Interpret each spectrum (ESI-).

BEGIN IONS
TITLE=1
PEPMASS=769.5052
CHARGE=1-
152.9958 100 C3H6O5P-
253.2172 58 C16H29O2-
305.2472 26 C20H33O2-
279.2325 26 C18H31O2-
255.2321 25 C16H31O2-
303.2332 23 C20H31O2-
769.5126 21
233.1694 13
318.3377 13
179.1731 13
END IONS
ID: phosphatidylglycerol (or its isomer BMP); PG 36:4; C42H75O10P; [M-H]-.

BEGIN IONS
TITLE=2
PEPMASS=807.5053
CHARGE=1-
807.5061 100 precursor
241.0117 55 C6H10O8P-
255.2329 43 C16H31O2-
225.1857 42 C14H25O2-
283.2640 42 C18H35O2-
253.2173 37 C16H29O2-
152.9960 27 C3H6O5P-
78.9587 18 O3P-
223.0013 18 C6H8O7P-
553.2737 7
END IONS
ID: Lipid: PI 32:1 (C41H77O13P, [M-H]-).

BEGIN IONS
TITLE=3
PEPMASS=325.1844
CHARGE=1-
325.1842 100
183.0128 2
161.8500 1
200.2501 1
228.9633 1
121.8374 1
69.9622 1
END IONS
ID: No confident match or formula.

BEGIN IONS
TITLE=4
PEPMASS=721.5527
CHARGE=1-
661.5322 100
168.0433 55 C4H11NO4P-
78.9586 23 O3P-
662.5298 7
96.9689 5 H2O4P-
610.1268 5
383.2058 4
51.0627 4
163.1055 4
END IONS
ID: SM 32:0;O2, C37H77N2O6P, [M+HCOO]-; sphingomyelin by its class-specific fragments.

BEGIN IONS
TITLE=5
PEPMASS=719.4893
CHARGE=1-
281.2487 100 C18H33O2-
227.2019 33 C14H27O2-
719.4880 21 precursor
152.9958 8 C3H6O5P-
282.2518 3
END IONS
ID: PG 14:0_18:1, C38H73O10P, [M-H]-; phosphatidylglycerol (or its isomer BMP) by its class-specific fragments. Chain lengths come from the fragments; sn-positions and double-bond positions are open.

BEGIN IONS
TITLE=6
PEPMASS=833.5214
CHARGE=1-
833.5216 100 precursor
281.2485 81 C18H33O2-
253.2174 78 C16H29O2-
241.0118 62 C6H10O8P-
152.9958 26 C3H6O5P-
417.2422 18
78.9586 17 O3P-
255.2326 15 C16H31O2-
279.2325 15 C18H31O2-
579.2928 13 C27H48O11P-
END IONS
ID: PI 16:1_18:1, C43H79O13P, [M-H]-; phosphatidylinositol by its class-specific fragments.

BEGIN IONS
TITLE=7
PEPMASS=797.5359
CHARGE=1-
279.2327 100 C18H31O2-
307.2643 87 C20H35O2-
281.2483 34 C18H33O2-
305.2489 32 C20H33O2-
797.5348 19 precursor
96.9695 19 H2O4P-
78.9586 6 O3P-
152.9958 5 C3H6O5P-
280.2358 4
308.2668 4
END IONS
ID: [M-H]- of PG 38:4, C44H79O10P (rule-based lipid annotation).

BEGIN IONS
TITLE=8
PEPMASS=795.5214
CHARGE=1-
281.2488 100 C18H33O2-
303.2339 45 C20H31O2-
279.2328 38 C18H31O2-
795.5239 25 precursor
305.2480 22 C20H33O2-
152.9957 15 C3H6O5P-
259.2422 4 C19H31-
360.9152 4
444.3400 3
57.0748 3
END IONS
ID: Fragments are those of a phosphatidylglycerol (or its isomer BMP). Mass fits PG 38:5, C44H77O10P, as [M-H]-.

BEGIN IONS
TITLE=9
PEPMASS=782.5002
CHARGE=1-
255.2331 100 C16H31O2-
152.9958 52 C3H6O5P-
303.2331 26 C20H31O2-
391.2244 25 C19H36O6P-
695.4659 22 C39H68O8P- loss of C3H5NO2
409.2344 21 C19H38O7P-
78.9586 19 O3P-
677.2330 5
747.9966 4
96.9697 4 H2O4P-
END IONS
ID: [M-H]- of PS 16:0_20:4, C42H74NO10P (rule-based lipid annotation).

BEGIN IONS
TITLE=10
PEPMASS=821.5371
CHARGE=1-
305.2484 100 C20H33O2-
307.2639 55 C20H35O2-
281.2490 54 C18H33O2-
303.2327 42 C20H31O2-
821.5366 31 precursor
329.2487 28 C22H33O2-
279.2325 28 C18H31O2-
152.9956 9 C3H6O5P-
331.2641 6 C22H35O2-
259.2432 5 C19H31-
END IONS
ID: PG 40:6, C46H79O10P, [M-H]-; phosphatidylglycerol (or its isomer BMP) by its class-specific fragments.

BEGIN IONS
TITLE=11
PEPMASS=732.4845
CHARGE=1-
255.2330 100 C16H31O2-
152.9958 47 C3H6O5P-
391.2256 36 C19H36O6P-
253.2173 35 C16H29O2-
645.4516 31 C35H66O8P- loss of C3H5NO2
78.9587 20 O3P-
409.2370 19 C19H38O7P-
673.5337 9
389.2080 8 C19H34O6P-
96.9695 4 H2O4P-
END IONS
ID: Fragments are those of a phosphatidylserine. Mass fits PS 16:0_16:1, C38H72NO10P, as [M-H]-.

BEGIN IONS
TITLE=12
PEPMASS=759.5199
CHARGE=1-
267.2328 100 C17H31O2-
281.2488 96 C18H33O2-
759.5127 22 precursor
152.9961 20 C3H6O5P-
253.2164 16 C16H29O2-
255.2326 14 C16H31O2-
282.2522 12
78.9588 11 O3P-
279.2336 6 C18H31O2-
672.4703 6
END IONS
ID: [M-H]- of PG 17:1_18:1, C41H77O10P (rule-based lipid annotation).

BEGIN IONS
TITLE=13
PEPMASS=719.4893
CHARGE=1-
253.2178 100 C16H29O2-
255.2326 56 C16H31O2-
281.2484 50 C18H33O2-
719.4931 20 precursor
418.2916 18
227.2029 16
358.9970 16
654.3611 14
391.7419 14
146.9940 11 C4H3O6-
END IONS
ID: Ion C38H72O10P-, likely [M-H]- of C38H73O10P; structure open. Class: Glycerophospholipids.

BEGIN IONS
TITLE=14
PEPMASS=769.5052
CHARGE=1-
303.2328 100 C20H31O2-
255.2335 66 C16H31O2-
769.5044 35 precursor
96.9695 10 H2O4P-
449.3837 9 C25H53O6-
152.9961 9 C3H6O5P-
653.4360 8 C40H62O5P-
END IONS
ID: Lipid: PG 16:0_20:4 (C42H75O10P, [M-H]-).

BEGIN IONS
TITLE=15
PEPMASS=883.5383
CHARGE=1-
883.5353 100 precursor
283.2653 92 C18H35O2-
241.0118 78 C6H10O8P-
96.9693 67 H2O4P-
301.2181 32 C20H29O2-
78.9587 16 O3P-
708.7136 14
152.9955 13 C3H6O5P-
684.5540 11
581.3091 11 C27H50O11P-
END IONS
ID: Fragments are those of a phosphatidylinositol. Mass fits PI 18:0_20:5, C47H81O13P, as [M-H]-. Chain lengths come from the fragments; sn-positions and double-bond positions are open.

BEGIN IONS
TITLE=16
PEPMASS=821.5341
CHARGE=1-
305.2485 100 C20H33O2-
821.5236 73
255.2325 32 C16H31O2-
241.0117 31 C6H10O8P-
307.2644 29 C20H35O2-
152.9958 28 C3H6O5P-
281.2484 14 C18H33O2-
267.2337 13 C17H31O2-
269.2479 12 C17H33O2-
279.2326 10 C18H31O2-
END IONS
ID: Lipid: PG 20:3_20:3 (C46H79O10P, [M-H]-).

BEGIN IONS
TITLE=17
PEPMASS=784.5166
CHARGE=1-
281.2484 100 C18H33O2-
253.2165 42 C16H29O2-
152.9958 39 C3H6O5P-
279.2339 35 C18H31O2-
417.2404 21 C21H38O6P-
697.4819 19 C39H70O8P- loss of C3H5NO2
78.9585 18 O3P-
293.2492 11 C19H33O2-
435.2514 9 C21H40O7P-
96.9693 5 H2O4P-
END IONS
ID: Lipid: PS 18:1_18:2 (C42H76NO10P, [M-H]-).

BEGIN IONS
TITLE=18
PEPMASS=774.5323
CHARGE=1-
253.2172 100 C16H29O2-
279.2326 18 C18H31O2-
251.2013 18 C16H27O2-
714.5102 17 C39H73NO8P- loss of C2H4O2
255.2321 9 C16H31O2-
227.2008 5 C14H27O2-
249.8291 3
496.7122 3
141.8560 2
END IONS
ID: Level 3: PC 16:1_16:1 | C40H76NO8P | [M+HCOO]-.

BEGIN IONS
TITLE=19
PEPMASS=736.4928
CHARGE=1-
303.2328 100 C20H31O2-
253.2174 70 C16H29O2-
140.0117 7 C2H7NO4P-
557.2941 6
736.4960 6 precursor
194.9467 5
457.5175 4
88.8930 4
END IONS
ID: Lipid: PE 16:1_20:4 (C41H72NO8P, [M-H]-).

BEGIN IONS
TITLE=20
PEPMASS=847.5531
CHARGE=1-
333.2797 100 C22H37O2-
847.5483 87 precursor
331.2629 58 C22H35O2-
307.2647 49 C20H35O2-
303.2327 49 C20H31O2-
305.2484 45 C20H33O2-
309.2787 36 C20H37O2-
281.2489 29 C18H33O2-
92.1135 25
120.0899 24
END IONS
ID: Ion C48H80O10P-, likely [M-H]- of C48H81O10P; structure open. Class: Glycerophospholipids.

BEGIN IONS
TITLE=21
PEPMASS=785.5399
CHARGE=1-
281.2486 100 C18H33O2-
293.2493 81 C19H33O2-
279.2335 43 C18H31O2-
152.9956 37 C3H6O5P-
295.2641 37 C19H35O2-
307.2642 31 C20H35O2-
267.2331 27 C17H31O2-
785.5392 26 precursor
282.2514 20
78.9586 10 O3P-
END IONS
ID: phosphatidylglycerol (or its isomer BMP); PG 37:3; C43H79O10P; [M-H]-.

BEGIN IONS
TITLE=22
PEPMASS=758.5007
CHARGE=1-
255.2328 100 C16H31O2-
152.9960 75 C3H6O5P-
281.2478 61 C18H33O2-
279.2328 50 C18H31O2-
671.4681 40
391.2260 33
283.2650 30 C18H35O2-
78.9585 25 O3P-
267.2325 14 C17H31O2-
253.2172 13 C16H29O2-
END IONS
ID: phosphatidylserine; PS 16:0_18:2; C40H74NO10P; [M-H]-.

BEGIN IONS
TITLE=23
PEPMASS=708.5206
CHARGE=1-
255.2329 100 C16H31O2-
648.4964 30 C35H71NO7P- loss of C2H4O2
500.8102 7
312.0724 7
130.8415 7
301.2116 6
94.9249 6
509.2425 6
69.0713 6 C5H9-
549.2394 6
END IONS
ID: Ion formula C37H75NO9P-; adduct and structure open.

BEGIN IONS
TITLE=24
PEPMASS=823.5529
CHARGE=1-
307.2646 100 C20H35O2-
305.2486 98 C20H33O2-
281.2486 26 C18H33O2-
823.5482 22 precursor
279.2335 20 C18H31O2-
331.2640 18 C22H35O2-
333.2787 10 C22H37O2-
152.9959 4
237.9963 3
598.7548 3
END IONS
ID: Head-group and chain ions give phosphatidylglycerol (or its isomer BMP): PG 20:2_20:3, C46H81O10P, [M-H]-.

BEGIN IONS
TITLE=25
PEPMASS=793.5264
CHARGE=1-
253.2179 100 C16H29O2-
377.2469 61
793.5237 56 precursor
241.0119 15 C6H10O8P-
244.2566 8
87.9436 7
END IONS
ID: Ion C41H78O12P-, likely [M-H]- of C41H79O12P; structure open. Class: Glycerophospholipids.

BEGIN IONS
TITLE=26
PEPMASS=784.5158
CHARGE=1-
255.2330 100 C16H31O2-
152.9957 91 C3H6O5P-
281.2486 64 C18H33O2-
78.9588 47 O3P-
697.4808 46 C39H70O8P- loss of C3H5NO2
279.2328 45 C18H31O2-
305.2489 33 C20H33O2-
391.2255 33 C19H36O6P-
253.2167 26 C16H29O2-
409.2363 9 C19H38O7P-
END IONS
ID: phosphatidylserine; PS 36:3; C42H76NO10P; [M-H]-.

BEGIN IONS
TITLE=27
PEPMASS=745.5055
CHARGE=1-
281.2485 100 C18H33O2-
253.2167 44 C16H29O2-
255.2325 37 C16H31O2-
279.2323 30 C18H31O2-
745.5080 29 precursor
152.9960 10 C3H6O5P-
78.9585 9 O3P-
577.1365 8
632.2013 8
160.9658 7
END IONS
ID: Lipid: PG 34:2 (C40H75O10P, [M-H]-). Sum composition; the individual chains are not resolved.

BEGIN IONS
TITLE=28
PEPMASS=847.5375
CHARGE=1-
847.5342 100 precursor
241.0118 71 C6H10O8P-
305.2491 66 C20H33O2-
331.2637 65 C22H35O2-
78.9588 27 O3P-
255.2339 22 C16H31O2-
267.2320 20 C17H31O2-
END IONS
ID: [M-H]- of PI 35:2, C44H81O13P.

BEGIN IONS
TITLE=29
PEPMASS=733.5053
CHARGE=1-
281.2486 100 C18H33O2-
733.5057 28 precursor
241.2172 24 C15H29O2-
152.9956 7 C3H6O5P-
267.2335 5 C17H31O2-
255.2329 5 C16H31O2-
109.0725 3
511.8590 3
164.0759 3
59.0519 2
END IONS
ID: Lipid: PG 15:0_18:1 (C39H75O10P, [M-H]-).

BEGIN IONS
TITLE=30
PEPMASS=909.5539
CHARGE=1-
909.5562 100 precursor
283.2657 73
241.0120 56 C6H10O8P-
152.9958 22 C3H6O5P-
327.2318 22
581.3104 17 C27H50O11P-
419.2575 16
78.9587 15 O3P-
223.0007 11 C6H8O7P-
281.2485 11 C18H33O2-
END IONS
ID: Lipid: PI 18:0_22:6 (C49H83O13P, [M-H]-).

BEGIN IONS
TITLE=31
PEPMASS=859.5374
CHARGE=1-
859.5374 100 precursor
305.2487 84 C20H33O2-
255.2328 74 C16H31O2-
241.0119 64 C6H10O8P-
152.9957 24 C3H6O5P-
391.2258 17 C19H36O6P-
78.9586 15 O3P-
553.2787 15 C25H46O11P-
277.2172 14 C18H29O2-
223.0012 14 C6H8O7P-
END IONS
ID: Head-group and chain ions give phosphatidylinositol: PI 16:0_20:3, C45H81O13P, [M-H]-.

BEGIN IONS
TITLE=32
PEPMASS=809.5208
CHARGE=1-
255.2328 100 C16H31O2-
809.5210 84 precursor
241.0120 46 C6H10O8P-
283.2639 20 C18H35O2-
152.9958 16 C3H6O5P-
391.2262 15
227.2017 13 C14H27O2-
223.0013 12 C6H8O7P-
78.9587 11 O3P-
553.2785 10 C25H46O11P-
END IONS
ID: Lipid: PI 16:0_16:0 (C41H79O13P, [M-H]-). The spectrum gives chain length, not branching or attachment site.

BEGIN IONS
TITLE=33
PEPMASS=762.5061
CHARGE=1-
281.2483 100 C18H33O2-
301.2159 71 C20H29O2-
253.2169 35 C16H29O2-
173.1711 11
257.2258 10
575.9255 9
97.0928 9
55.0205 8
281.3266 8
END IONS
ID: Ion C43H73NO8P-, likely [M-H]- of C43H74NO8P; structure open. Class: Glycerophospholipids.

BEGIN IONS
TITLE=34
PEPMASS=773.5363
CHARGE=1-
281.2486 100 C18H33O2-
773.5364 10 precursor
152.9958 4
282.2521 4
END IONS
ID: phosphatidylglycerol (or its isomer BMP); PG 18:1_18:1; C42H79O10P; [M-H]-.

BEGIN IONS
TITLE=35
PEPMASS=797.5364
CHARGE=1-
305.2489 100 C20H33O2-
281.2485 90 C18H33O2-
797.5329 37 precursor
133.9353 12
356.3609 12
790.4255 11
107.1402 11
81.9123 10
242.0222 10
435.7499 10
END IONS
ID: Ion C44H78O10P-, likely [M-H]- of C44H79O10P; structure open. Class: Glycerophospholipids.

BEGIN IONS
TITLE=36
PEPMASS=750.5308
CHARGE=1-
255.2332 100 C16H31O2-
227.2018 91 C14H27O2-
690.5062 25 C37H73NO8P- loss of C2H4O2
168.0434 10 C4H11NO4P-
78.9587 6 O3P-
689.5538 6
480.3102 2
256.2367 2
END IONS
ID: PC 14:0_16:0, C38H76NO8P, [M+HCOO]-; phosphatidylcholine by its class-specific fragments.

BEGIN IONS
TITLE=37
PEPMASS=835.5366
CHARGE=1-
835.5372 100 precursor
241.0118 63 C6H10O8P-
283.2642 51 C18H35O2-
255.2328 51 C16H31O2-
281.2484 50 C18H33O2-
253.2172 41 C16H29O2-
152.9957 27 C3H6O5P-
223.0012 16 C6H8O7P-
78.9586 14 O3P-
419.2566 11 C21H40O6P-
END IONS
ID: Fragments are those of a phosphatidylinositol. Mass fits PI 34:1, C43H81O13P, as [M-H]-.

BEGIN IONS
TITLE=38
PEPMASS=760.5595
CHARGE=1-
89.0243 100 C3H5O3-
714.5568 93
534.4902 71 C34H64NO3-
119.0347 65 C4H7O4-
71.0134 27 C3H3O2-
101.0243 26 C4H5O3-
281.2480 24 C18H33O2-
552.4982 24 C34H66NO4-
113.0242 21 C5H5O3-
253.2167 19 C16H29O2-
END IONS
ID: Ion formula C41H78NO11-; adduct and structure open.

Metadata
Species: Homo sapiens
MS platform: Thermo Q Exactive Orbitrap
Strain: LNCaP AI
Material: LNCaP AI cells
Method: negative polarity, reversed-phase C18
Extract: butanol-methanol (1:1)
Sample: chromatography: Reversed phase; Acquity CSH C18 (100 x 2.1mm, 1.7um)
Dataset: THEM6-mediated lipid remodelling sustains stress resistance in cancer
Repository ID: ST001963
